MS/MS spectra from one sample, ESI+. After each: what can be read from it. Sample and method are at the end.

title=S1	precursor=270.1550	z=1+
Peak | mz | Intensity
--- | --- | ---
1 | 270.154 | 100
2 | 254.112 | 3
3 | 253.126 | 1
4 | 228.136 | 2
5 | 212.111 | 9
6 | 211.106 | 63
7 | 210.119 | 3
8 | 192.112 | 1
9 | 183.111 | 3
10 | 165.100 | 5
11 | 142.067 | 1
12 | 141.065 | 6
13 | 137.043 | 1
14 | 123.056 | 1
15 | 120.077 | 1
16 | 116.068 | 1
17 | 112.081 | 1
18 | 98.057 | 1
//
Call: C11H20N5O3+; most likely C11H19N5O3 as [M+H]+. No structure assigned. Likely class: Carboxylic acids and derivatives. Estimated probability 0.96. RT 31 s.
Fragment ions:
- 270.154 precursor
- 183.111 C9H15N2O2+ loss of C2H5N3O
- 141.065 C6H9N2O2+
Structure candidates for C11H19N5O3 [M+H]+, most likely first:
- N=C(N)NCCCC1NC(=O)C2CC(O)CN2C1=O (in silico) 0.15
- NC(N)=NCCCC1NC2CCC(C(=O)O)N2C1=O (in silico) 0.03
- other 0.82

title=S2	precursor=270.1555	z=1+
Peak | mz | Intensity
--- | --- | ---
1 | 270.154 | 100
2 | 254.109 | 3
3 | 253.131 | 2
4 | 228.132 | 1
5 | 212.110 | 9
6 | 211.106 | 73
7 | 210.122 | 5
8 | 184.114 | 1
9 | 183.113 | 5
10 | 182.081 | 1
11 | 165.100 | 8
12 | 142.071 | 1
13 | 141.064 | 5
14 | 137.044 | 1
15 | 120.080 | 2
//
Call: C11H20N5O3+; most likely C11H19N5O3 as [M+H]+. No structure assigned. Likely class: Carboxylic acids and derivatives. Estimated probability 0.96. RT 34 s.
Fragment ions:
- 270.154 precursor
- 211.106 C10H15N2O3+ loss of CH5N3
- 183.113 C9H15N2O2+ loss of C2H5N3O
- 165.100 C7H11N5+•
Structure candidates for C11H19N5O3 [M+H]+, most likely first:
- N=C(N)NCCCC1NC(=O)C2CC(O)CN2C1=O (in silico) 0.15
- NC(N)=NCCCC1NC2CCC(C(=O)O)N2C1=O (in silico) 0.03
- other 0.82

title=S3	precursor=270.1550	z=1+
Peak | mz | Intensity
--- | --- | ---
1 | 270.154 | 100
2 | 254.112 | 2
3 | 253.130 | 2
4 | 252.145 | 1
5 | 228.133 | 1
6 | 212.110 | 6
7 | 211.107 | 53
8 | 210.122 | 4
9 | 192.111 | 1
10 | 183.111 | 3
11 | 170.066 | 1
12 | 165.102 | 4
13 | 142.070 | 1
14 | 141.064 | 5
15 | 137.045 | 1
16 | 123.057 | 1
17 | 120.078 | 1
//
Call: C11H20N5O3+; most likely C11H19N5O3 as [M+H]+. No structure assigned. Likely class: Carboxylic acids and derivatives. Estimated probability 0.96. RT 35 s.
Fragment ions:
- 270.154 precursor
- 211.107 C10H15N2O3+ loss of CH5N3
- 210.122 C10H16N3O2+ loss of CH4N2O
- 165.102 C9H13N2O+
Structure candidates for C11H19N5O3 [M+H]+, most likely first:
- N=C(N)NCCCC1NC(=O)C2CC(O)CN2C1=O (in silico) 0.15
- NC(N)=NCCCC1NC2CCC(C(=O)O)N2C1=O (in silico) 0.03
- other 0.82

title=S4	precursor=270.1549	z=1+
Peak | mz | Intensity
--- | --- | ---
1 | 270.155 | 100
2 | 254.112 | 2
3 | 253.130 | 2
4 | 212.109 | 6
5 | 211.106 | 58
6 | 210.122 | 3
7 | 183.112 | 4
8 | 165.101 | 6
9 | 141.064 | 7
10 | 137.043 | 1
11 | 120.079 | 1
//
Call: C11H20N5O3+; most likely C11H19N5O3 as [M+H]+. No structure assigned. Likely class: Carboxylic acids and derivatives. Estimated probability 0.96. RT 36 s.
Fragment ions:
- 270.155 precursor
- 211.106 C10H15N2O3+ loss of CH5N3
- 210.122 C10H16N3O2+ loss of CH4N2O
- 183.112 C9H15N2O2+ loss of C2H5N3O
Structure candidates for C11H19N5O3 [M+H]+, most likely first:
- N=C(N)NCCCC1NC(=O)C2CC(O)CN2C1=O (in silico) 0.15
- NC(N)=NCCCC1NC2CCC(C(=O)O)N2C1=O (in silico) 0.03
- other 0.82

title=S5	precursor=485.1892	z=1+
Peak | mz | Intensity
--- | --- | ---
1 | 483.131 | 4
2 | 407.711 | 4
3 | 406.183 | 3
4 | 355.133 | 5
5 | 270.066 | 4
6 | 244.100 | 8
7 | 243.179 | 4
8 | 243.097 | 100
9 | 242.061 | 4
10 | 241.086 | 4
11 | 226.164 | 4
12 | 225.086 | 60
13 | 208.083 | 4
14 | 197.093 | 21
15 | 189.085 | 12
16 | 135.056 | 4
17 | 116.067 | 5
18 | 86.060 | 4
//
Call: The ion is C20H29N4O10+. Estimated probability 0.99. RT 38 s.
Fragment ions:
- 355.133 C12H23N2O10+
- 243.097 C10H15N2O5+
- 241.086 C15H13O3+
- 225.086 C10H13N2O4+
- 197.093 C9H13N2O3+
- 189.085 C7H13N2O4+

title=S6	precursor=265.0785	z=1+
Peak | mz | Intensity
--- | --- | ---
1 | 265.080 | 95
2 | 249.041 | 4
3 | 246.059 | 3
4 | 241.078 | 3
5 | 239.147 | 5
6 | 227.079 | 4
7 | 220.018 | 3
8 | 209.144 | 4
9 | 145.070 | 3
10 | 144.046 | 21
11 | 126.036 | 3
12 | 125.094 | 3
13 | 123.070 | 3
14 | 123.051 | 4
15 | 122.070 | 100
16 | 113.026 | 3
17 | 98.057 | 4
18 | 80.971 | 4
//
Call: C10H14N2NaO5+; most likely C10H14N2O5 as [M+Na]+. No structure assigned. Likely class: Carboxylic acids and derivatives. This ion alone may not settle the call. Estimated probability 0.90. RT 39 s.
Fragment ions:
- 265.080 precursor
- 98.057 C3H9NNaO+

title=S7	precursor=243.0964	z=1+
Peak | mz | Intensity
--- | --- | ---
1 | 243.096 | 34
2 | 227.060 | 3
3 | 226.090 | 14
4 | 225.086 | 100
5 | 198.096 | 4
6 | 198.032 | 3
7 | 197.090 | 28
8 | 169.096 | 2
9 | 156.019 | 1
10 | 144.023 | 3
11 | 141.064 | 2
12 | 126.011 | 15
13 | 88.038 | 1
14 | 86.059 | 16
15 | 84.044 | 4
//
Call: C10H15N2O5+; most likely C10H14N2O5 as [M+H]+. No structure assigned. Likely class: Carboxylic acids and derivatives. Estimated probability 0.97. RT 40 s.
Fragment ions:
- 243.096 precursor
- 225.086 C10H13N2O4+ loss of H2O
- 197.090 C9H13N2O3+ loss of CH2O2
- 84.044 C4H6NO+
Structure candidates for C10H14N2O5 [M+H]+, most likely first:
- O=C(O)CCC1NC(=O)C2CC(O)CN2C1=O (in silico) 0.21
- other 0.79

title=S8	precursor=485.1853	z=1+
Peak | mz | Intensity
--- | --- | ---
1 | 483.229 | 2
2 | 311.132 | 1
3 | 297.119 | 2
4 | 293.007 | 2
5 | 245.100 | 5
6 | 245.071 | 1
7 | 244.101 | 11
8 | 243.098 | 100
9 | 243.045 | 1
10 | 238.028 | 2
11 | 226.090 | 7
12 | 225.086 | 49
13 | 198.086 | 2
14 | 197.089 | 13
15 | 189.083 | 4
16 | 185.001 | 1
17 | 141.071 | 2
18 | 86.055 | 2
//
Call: The ion is C20H29N4O10+. Estimated probability 0.99. RT 40 s.
Fragment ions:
- 243.098 C10H15N2O5+
- 225.086 C10H13N2O4+

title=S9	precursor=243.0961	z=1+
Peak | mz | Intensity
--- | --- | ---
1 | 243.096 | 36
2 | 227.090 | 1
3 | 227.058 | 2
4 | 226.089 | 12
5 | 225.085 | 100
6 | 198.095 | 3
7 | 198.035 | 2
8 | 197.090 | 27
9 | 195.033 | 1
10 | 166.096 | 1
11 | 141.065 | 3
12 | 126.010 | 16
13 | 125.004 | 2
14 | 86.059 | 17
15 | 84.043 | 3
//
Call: C10H15N2O5+; most likely C10H14N2O5 as [M+H]+. No structure assigned. Likely class: Carboxylic acids and derivatives. Estimated probability 0.97. RT 41 s.
Fragment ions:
- 243.096 precursor
- 225.085 C10H13N2O4+ loss of H2O
- 86.059 C4H8NO+
Structure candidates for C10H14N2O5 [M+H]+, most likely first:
- O=C(O)CCC1NC(=O)C2CC(O)CN2C1=O (in silico) 0.21
- other 0.79

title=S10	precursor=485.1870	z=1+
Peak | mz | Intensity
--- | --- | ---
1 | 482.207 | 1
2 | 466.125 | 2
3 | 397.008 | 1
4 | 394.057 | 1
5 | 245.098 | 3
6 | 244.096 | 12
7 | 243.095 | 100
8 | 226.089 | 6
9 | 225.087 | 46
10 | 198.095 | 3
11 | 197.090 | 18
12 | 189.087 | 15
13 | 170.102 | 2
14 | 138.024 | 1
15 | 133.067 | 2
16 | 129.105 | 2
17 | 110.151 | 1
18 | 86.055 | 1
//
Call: The ion is C20H29N4O10+. Estimated probability 0.99. RT 42 s.
Fragment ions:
- 225.087 C10H13N2O4+
- 197.090 C9H13N2O3+
- 189.087 C7H13N2O4+

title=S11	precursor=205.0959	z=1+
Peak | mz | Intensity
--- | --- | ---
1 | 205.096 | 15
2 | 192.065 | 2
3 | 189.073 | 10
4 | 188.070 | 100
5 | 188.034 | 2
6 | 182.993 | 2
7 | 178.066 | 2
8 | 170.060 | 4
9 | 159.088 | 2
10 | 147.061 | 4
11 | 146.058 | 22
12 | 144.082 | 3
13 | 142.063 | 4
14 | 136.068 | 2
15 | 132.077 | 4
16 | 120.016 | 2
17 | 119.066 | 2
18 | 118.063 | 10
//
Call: Tryptophan, C11H12N2O2, [M+H]+, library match (level 2). SMILES NC(Cc1c[nH]c2ccccc12)C(=O)O Could also be O=C(O)CNCc1c[nH]c2ccccc12. Class: Indoles and derivatives. RT 118 s.
Fragment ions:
- 205.096 precursor
- 188.070 C11H10NO2+ loss of NH3
- 170.060 C11H8NO+ loss of H2O + NH3

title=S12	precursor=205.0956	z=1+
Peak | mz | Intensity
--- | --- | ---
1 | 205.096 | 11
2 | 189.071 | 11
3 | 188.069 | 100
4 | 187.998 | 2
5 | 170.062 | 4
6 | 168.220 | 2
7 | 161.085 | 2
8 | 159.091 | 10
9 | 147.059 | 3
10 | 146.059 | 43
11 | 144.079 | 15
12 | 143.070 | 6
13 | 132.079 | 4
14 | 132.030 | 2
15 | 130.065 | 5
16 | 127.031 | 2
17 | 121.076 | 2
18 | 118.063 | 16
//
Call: [M+H]+ of Tryptophan (C11H12N2O2); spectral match. NC(Cc1c[nH]c2ccccc12)C(=O)O The spectrum does not separate it from O=C(O)CNCc1c[nH]c2ccccc12. (Indoles and derivatives). RT 119 s.
Fragment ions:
- 205.096 precursor
- 188.069 C11H10NO2+ loss of NH3
- 159.091 C10H11N2+ loss of CH2O2
- 146.059 C9H8NO+ loss of C2H5NO
- 130.065 C9H8N+ loss of C2H5NO2

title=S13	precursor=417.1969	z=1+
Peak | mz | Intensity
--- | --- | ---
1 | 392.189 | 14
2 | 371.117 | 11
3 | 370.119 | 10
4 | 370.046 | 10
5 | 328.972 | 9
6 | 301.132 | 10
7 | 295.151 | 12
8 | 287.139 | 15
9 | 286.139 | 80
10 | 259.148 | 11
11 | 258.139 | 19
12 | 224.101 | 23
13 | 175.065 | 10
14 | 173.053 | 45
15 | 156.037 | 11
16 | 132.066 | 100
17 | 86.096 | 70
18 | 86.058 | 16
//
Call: C17H29N4O8+; most likely C17H28N4O8 as [M+H]+. No structure assigned. Estimated probability 0.91. RT 126 s.
Fragment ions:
- 392.189 C15H28N4O8+•
- 295.151 C11H23N2O7+
- 287.139 C16H19N2O3+
- 286.139 C12H20N3O5+
- 132.066 C5H10NO3+
- 86.096 C5H12N+
Structure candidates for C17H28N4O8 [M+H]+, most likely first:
- CCC(C)C(NC(=O)C(CC(=O)O)NC(=O)CN)C(=O)N1CC(O)CC1C(=O)O (in silico) 0.07
- CC(C)CC(NC(=O)CNC(=O)C(N)CC(=O)O)C(=O)N1CC(O)CC1C(=O)O (in silico) 0.07
- CCC(C)C(NC(=O)CNC(=O)C(N)CC(=O)O)C(=O)N1CC(O)CC1C(=O)O (in silico) 0.04
- other 0.82

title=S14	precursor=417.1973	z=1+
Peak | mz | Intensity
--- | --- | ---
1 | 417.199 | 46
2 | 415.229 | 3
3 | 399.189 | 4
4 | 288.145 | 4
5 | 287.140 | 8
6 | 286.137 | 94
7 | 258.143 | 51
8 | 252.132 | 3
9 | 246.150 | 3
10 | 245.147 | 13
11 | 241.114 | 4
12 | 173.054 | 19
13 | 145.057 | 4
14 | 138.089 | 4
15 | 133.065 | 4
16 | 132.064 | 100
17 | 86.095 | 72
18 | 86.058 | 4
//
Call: C17H29N4O8+; most likely C17H28N4O8 as [M+H]+. No structure assigned. Likely class: Carboxylic acids and derivatives. Estimated probability 0.98. RT 128 s.
Fragment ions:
- 417.199 precursor
- 399.189 C17H27N4O7+ loss of H2O
- 258.143 C11H20N3O4+
- 241.114 C6H17N4O6+
Structure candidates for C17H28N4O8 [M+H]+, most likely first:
- CCC(C)C(NC(=O)C(CC(=O)O)NC(=O)CN)C(=O)N1CC(O)CC1C(=O)O (in silico) 0.07
- CC(C)CC(NC(=O)CNC(=O)C(N)CC(=O)O)C(=O)N1CC(O)CC1C(=O)O (in silico) 0.07
- CCC(C)C(NC(=O)CNC(=O)C(N)CC(=O)O)C(=O)N1CC(O)CC1C(=O)O (in silico) 0.04
- other 0.82

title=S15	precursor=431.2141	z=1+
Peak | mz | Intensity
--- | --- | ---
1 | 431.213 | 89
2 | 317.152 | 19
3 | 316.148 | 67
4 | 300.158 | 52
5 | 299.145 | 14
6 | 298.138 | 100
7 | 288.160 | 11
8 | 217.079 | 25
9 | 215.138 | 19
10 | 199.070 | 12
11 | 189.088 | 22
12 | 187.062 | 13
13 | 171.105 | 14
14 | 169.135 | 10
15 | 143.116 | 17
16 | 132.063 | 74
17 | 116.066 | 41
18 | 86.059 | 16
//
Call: C18H31N4O8+; most likely C18H30N4O8 as [M+H]+. No structure assigned. Estimated probability 0.94. RT 132 s.
Fragment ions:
- 431.213 precursor
- 316.148 C13H22N3O6+
- 299.145 C10H23N2O8+
- 298.138 C13H20N3O5+
- 288.160 C17H22NO3+
- 215.138 C10H19N2O3+
- 199.070 C8H11N2O4+
- 189.088 C10H11N3O+•
- 171.105 C12H13N+•
- 86.059 C4H8NO+

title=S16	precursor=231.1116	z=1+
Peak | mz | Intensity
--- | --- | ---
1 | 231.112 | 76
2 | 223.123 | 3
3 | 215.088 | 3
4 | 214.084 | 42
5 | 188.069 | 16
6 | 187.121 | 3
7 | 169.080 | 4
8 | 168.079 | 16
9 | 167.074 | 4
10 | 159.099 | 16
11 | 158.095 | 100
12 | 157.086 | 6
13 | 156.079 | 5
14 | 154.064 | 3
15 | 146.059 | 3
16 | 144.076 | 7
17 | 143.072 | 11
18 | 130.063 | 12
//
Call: Level 2: Tetrahydroharman-3-carboxylic acid | C13H14N2O2 | [M+H]+ | CC1NC(C(=O)O)Cc2c1[nH]c1ccccc21. Class: Alkaloids and derivatives > Harmala alkaloids. RT 145 s.
Fragment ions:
- 231.112 precursor
- 188.069 C11H10NO2+ loss of C2H5N
- 158.095 C11H12N+ loss of C2H3NO2
- 154.064 C11H8N+ loss of C2H7NO2
- 146.059 C9H8NO+ loss of C4H7NO

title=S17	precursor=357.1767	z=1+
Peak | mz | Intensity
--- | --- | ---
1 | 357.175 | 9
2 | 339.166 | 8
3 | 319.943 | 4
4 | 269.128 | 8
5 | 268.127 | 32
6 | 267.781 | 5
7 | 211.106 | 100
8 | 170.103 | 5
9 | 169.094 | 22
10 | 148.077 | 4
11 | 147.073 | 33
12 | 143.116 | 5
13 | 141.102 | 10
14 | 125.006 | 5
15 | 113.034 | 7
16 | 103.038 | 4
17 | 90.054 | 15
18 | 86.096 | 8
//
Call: C15H25N4O6+; most likely C15H24N4O6 as [M+H]+. No structure assigned. Likely class: Carboxylic acids and derivatives. Estimated probability 0.93. RT 146 s.
Fragment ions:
- 357.175 precursor
- 339.166 C15H23N4O5+ loss of H2O
- 211.106 C10H15N2O3+
- 141.102 C7H13N2O+
- 113.034 C4H5N2O2+
- 90.054 C3H8NO2+
- 86.096 C5H12N+
Structure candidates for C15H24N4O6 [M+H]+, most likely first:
- CC(C)CC1NC(=O)C(CC(=O)NCC(=O)NC(C)C(=O)O)NC1=O (in silico) 0.13
- other 0.87

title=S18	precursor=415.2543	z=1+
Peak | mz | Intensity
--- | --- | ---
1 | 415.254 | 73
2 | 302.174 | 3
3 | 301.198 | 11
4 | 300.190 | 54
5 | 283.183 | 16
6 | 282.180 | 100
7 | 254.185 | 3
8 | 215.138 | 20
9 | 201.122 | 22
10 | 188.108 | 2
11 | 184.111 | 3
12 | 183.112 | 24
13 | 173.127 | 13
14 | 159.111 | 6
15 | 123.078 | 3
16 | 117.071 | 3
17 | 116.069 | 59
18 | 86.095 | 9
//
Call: C19H35N4O6+; most likely C19H34N4O6 as [M+H]+. No structure assigned. Likely class: Polypeptides. Estimated probability 0.98. RT 152 s.
Fragment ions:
- 415.254 precursor
- 300.190 C14H26N3O4+
- 282.180 C14H24N3O3+
- 215.138 C10H19N2O3+
- 201.122 C9H17N2O3+
- 183.112 C9H15N2O2+
- 86.095 C5H12N+
Structure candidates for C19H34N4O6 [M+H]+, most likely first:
- CC(C)CC(N)C(=O)NC(CO)C(=O)NC(C(=O)N1CCCC1C(=O)O)C(C)C (in silico) 0.12
- CCC(C)C(N)C(=O)NC(CO)C(=O)NC(C(=O)N1CCCC1C(=O)O)C(C)C (in silico) 0.07
- other 0.81

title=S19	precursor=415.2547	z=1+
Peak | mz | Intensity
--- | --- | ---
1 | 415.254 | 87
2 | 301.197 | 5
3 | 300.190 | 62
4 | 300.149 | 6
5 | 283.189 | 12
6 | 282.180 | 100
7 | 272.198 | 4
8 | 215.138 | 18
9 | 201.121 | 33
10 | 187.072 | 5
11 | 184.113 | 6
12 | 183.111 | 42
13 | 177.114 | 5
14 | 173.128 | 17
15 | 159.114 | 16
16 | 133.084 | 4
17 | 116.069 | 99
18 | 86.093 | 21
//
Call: C19H35N4O6+; most likely C19H34N4O6 as [M+H]+. No structure assigned. Likely class: Polypeptides. Estimated probability 0.98. RT 153 s.
Fragment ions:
- 415.254 precursor
- 300.190 C14H26N3O4+
- 282.180 C14H24N3O3+
- 215.138 C10H19N2O3+
- 173.128 C8H17N2O2+
- 116.069 C5H10NO2+
Structure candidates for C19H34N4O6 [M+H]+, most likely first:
- CC(C)CC(N)C(=O)NC(CO)C(=O)NC(C(=O)N1CCCC1C(=O)O)C(C)C (in silico) 0.12
- CCC(C)C(N)C(=O)NC(CO)C(=O)NC(C(=O)N1CCCC1C(=O)O)C(C)C (in silico) 0.07
- other 0.81

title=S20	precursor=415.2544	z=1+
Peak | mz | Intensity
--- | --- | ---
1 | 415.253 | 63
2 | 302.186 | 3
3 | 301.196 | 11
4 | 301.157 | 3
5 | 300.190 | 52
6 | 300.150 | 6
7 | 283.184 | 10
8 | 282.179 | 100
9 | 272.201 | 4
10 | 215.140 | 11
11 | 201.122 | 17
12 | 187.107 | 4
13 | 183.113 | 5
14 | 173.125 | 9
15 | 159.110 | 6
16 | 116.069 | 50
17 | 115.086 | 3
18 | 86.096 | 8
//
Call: C19H35N4O6+; most likely C19H34N4O6 as [M+H]+. No structure assigned. Likely class: Polypeptides. Estimated probability 0.97. RT 154 s.
Fragment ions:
- 415.253 precursor
- 300.190 C14H26N3O4+
- 282.179 C14H24N3O3+
- 272.201 C18H26NO+
- 215.140 C10H19N2O3+
- 201.122 C9H17N2O3+
- 187.107 C8H15N2O3+
- 183.113 C9H15N2O2+
- 86.096 C5H12N+
Structure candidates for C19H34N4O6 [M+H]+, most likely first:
- CC(C)CC(N)C(=O)NC(CO)C(=O)NC(C(=O)N1CCCC1C(=O)O)C(C)C (in silico) 0.12
- CCC(C)C(N)C(=O)NC(CO)C(=O)NC(C(=O)N1CCCC1C(=O)O)C(C)C (in silico) 0.07
- other 0.81

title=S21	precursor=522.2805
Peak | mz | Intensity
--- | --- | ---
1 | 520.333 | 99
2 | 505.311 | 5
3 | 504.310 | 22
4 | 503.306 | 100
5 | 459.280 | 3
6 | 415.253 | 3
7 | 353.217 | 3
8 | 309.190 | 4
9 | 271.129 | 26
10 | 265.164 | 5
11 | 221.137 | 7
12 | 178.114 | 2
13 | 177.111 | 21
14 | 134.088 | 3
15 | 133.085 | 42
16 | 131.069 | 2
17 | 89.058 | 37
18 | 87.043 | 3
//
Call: No annotation. RT 177 s.

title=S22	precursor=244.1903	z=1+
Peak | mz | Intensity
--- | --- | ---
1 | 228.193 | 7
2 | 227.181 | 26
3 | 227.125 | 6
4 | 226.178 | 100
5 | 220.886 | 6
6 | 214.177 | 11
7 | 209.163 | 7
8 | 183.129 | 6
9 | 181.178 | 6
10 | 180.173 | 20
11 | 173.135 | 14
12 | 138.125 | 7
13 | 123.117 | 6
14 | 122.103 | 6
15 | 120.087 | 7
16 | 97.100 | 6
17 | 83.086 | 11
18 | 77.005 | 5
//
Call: C13H26NO3+; most likely C13H25NO3 as [M+H]+. No structure assigned. Estimated probability 0.96. RT 253 s.
Fragment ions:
- 226.178 C13H24NO2+ loss of H2O
- 123.117 C9H15+
- 83.086 C6H11+
Structure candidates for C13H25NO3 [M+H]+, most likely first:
- N-Undecanoylglycine, CCCCCCCCCCC(=O)NCC(=O)O 0.22
- other 0.78

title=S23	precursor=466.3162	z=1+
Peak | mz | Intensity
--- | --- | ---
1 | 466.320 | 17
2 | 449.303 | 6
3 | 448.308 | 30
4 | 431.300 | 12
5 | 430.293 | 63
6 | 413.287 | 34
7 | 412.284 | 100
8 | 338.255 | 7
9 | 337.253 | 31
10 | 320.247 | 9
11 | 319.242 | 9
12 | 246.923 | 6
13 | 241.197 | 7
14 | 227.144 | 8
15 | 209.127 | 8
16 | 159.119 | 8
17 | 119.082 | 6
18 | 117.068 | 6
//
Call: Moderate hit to glycocholic acid, CC(CCC(=O)NCC(=O)O)C1CCC2C3C(O)CC4CC(O)CCC4(C)C3CC(O)C12C; C26H43NO6 as [M+H]+. The formula is firmer than the structure. Compound class: Steroids and steroid derivatives. RT 261 s.
Fragment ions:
- 466.320 precursor
- 448.308 C26H42NO5+ loss of H2O
- 431.300 C26H41NO4+•
- 430.293 C26H40NO4+ loss of 2 H2O
- 412.284 C26H38NO3+ loss of 3 H2O
- 337.253 C24H33O+
- 319.242 C24H31+
- 227.144 C16H19O+

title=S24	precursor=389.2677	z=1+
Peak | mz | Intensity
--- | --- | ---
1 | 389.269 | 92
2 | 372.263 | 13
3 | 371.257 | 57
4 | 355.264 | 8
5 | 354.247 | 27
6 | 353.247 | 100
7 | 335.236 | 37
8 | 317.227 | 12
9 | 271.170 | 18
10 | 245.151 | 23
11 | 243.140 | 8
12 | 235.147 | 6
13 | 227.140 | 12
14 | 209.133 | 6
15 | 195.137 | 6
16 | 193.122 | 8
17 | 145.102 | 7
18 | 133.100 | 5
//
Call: The ion is C24H37O4+. Likely class: Steroids and steroid derivatives. Estimated probability 1.00. RT 267 s.
Fragment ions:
- 389.269 precursor
- 371.257 C24H35O3+ loss of H2O
- 353.247 C24H33O2+ loss of 2 H2O
- 335.236 C24H31O+ loss of 3 H2O
- 317.227 C24H29+ loss of H8O4
- 271.170 C18H23O2+
- 195.137 C12H19O2+
- 193.122 C12H17O2+
- 145.102 C11H13+
- 133.100 C10H13+

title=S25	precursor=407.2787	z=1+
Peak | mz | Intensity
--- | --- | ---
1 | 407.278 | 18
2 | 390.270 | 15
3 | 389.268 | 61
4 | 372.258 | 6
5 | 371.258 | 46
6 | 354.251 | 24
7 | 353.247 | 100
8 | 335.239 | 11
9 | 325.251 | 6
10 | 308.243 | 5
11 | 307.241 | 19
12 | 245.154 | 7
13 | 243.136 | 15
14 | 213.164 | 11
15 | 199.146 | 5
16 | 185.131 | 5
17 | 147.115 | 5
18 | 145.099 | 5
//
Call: C24H38O5, [M+H]+: 3-alpha-7-beta-12-keto or an isomer (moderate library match). CC(CCC(=O)O)C1CCC2C3C(O)CC4CC(O)CCC4(C)C3CC(=O)C12C The spectrum does not separate it from 7-Ketodeoxycholic acid (CC(CCC(=O)O)C1CCC2C3C(=O)CC4CC(O)CCC4(C)C3CC(O)C12C). (Lipids and lipid-like molecules / Steroids and steroid derivatives). RT 268 s.
Fragment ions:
- 407.278 precursor
- 389.268 C24H37O4+ loss of H2O
- 371.258 C24H35O3+ loss of 2 H2O
- 353.247 C24H33O2+ loss of 3 H2O
- 325.251 C23H33O+ loss of CH6O4
- 307.241 C23H31+
- 245.154 C16H21O2+
- 213.164 C16H21+
- 185.131 C14H17+

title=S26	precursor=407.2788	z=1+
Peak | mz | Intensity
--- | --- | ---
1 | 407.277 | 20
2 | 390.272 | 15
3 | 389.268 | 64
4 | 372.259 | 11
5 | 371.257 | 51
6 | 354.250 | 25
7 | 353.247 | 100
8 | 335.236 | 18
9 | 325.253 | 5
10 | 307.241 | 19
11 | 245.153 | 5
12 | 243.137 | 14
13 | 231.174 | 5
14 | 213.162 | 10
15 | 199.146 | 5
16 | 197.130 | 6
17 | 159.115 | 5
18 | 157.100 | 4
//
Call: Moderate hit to 3-alpha-7-beta-12-keto, CC(CCC(=O)O)C1CCC2C3C(O)CC4CC(O)CCC4(C)C3CC(=O)C12C; C24H38O5 as [M+H]+. The formula is firmer than the structure. Compound class: Lipids and lipid-like molecules / Steroids and steroid derivatives. RT 268 s.
Fragment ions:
- 407.277 precursor
- 389.268 C24H37O4+ loss of H2O
- 371.257 C24H35O3+ loss of 2 H2O
- 353.247 C24H33O2+ loss of 3 H2O
- 335.236 C24H31O+ loss of H8O4
- 325.253 C23H33O+ loss of CH6O4
- 307.241 C23H31+
- 245.153 C16H21O2+
- 231.174 C16H23O+
- 157.100 C12H13+

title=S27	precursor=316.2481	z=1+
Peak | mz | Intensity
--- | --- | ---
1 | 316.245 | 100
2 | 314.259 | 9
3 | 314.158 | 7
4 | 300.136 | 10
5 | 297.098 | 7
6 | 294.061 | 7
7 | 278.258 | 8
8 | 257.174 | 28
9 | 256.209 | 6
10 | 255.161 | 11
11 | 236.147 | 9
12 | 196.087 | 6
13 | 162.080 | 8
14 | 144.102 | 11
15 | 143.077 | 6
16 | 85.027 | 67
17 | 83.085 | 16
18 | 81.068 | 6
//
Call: Level 3: CAR 10:0 | C17H33NO4 | [M+H]+. The spectrum gives chain length, not branching or attachment site. RT 276 s.
Fragment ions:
- 316.245 precursor
- 257.174 C14H25O4+ loss of C3H9N
- 144.102 C7H14NO2+
- 83.085 C6H11+

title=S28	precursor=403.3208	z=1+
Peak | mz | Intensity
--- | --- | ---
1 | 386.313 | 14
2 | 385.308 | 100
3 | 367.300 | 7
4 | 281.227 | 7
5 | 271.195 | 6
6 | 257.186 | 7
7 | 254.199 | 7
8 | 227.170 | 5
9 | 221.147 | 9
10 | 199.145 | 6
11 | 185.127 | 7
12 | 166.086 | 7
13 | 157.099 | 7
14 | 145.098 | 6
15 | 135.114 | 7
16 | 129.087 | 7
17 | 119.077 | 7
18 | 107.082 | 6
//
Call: The ion is C26H43O3+. Estimated probability 0.97. RT 279 s.
Fragment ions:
- 385.308 C26H41O2+ loss of H2O
- 367.300 C26H39O+ loss of 2 H2O

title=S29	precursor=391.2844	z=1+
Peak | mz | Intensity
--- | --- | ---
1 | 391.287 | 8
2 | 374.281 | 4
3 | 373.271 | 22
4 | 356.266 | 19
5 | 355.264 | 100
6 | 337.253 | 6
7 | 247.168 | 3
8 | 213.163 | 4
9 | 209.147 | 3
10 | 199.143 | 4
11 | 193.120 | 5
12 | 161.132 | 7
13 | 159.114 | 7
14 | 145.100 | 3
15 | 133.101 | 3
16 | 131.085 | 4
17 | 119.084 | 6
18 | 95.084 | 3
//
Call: The ion is C24H39O4+. Likely class: Steroids and steroid derivatives. Estimated probability 1.00. RT 284 s.
Fragment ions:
- 373.271 C24H37O3+ loss of H2O
- 355.264 C24H35O2+ loss of 2 H2O
- 337.253 C24H33O+ loss of 3 H2O
- 213.163 C16H21+
- 161.132 C12H17+
- 131.085 C10H11+

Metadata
Organism or sample type: Homo sapiens
Instrument: maXis impact HD
Extract: 90% ethanol-water
Material: stool (fecal swab)
Method: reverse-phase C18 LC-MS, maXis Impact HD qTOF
Dataset: American Gut Phase 1 - Metabolomics
MassIVE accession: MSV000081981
